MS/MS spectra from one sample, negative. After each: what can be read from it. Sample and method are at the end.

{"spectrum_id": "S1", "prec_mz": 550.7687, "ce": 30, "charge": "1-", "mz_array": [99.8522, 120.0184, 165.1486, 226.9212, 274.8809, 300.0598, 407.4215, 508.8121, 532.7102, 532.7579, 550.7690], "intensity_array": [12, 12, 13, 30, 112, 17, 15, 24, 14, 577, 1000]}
Unknown. RT 18.7 min.

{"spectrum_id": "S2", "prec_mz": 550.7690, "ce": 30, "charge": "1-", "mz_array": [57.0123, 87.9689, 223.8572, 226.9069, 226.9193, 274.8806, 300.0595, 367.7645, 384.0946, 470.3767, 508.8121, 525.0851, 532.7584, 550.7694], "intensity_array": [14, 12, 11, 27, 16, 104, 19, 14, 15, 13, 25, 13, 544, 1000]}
Unknown. RT 16.9 min.

{"spectrum_id": "S3", "prec_mz": 134.0462, "ce": 30, "charge": "1-", "mz_array": [62.0062, 64.0550, 90.0313, 92.0243, 107.0353, 134.0462], "intensity_array": [6, 7, 8, 23, 75, 1000], "annotation": ["", "", "", "C4H2N3- (loss of CH2N2)", "C4H3N4- (loss of HCN)", "C5H4N5- precursor"]}
Ion formula C5H4N5-; adduct and structure open. Confidence 1.00. RT 20.8 min.

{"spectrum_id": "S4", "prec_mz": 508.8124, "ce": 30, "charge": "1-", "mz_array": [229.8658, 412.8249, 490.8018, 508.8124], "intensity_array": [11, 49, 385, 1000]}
Unassigned. RT 17.2 min.

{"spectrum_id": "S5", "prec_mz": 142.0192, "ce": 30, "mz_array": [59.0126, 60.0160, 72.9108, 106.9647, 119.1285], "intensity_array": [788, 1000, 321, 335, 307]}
Not annotated. RT 19.4 min.

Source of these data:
Source: Mus musculus
Acquired on: Thermo Q Exactive HF-X Orbitrap
Preparation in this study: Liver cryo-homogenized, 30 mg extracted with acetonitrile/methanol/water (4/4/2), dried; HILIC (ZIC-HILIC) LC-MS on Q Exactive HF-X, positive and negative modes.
Material: Liver
Extract: acetonitrile/methanol/water 4/4/2
Genotype: wild type
Treatment: fed (control)
Method: HILIC negative mode
Dataset: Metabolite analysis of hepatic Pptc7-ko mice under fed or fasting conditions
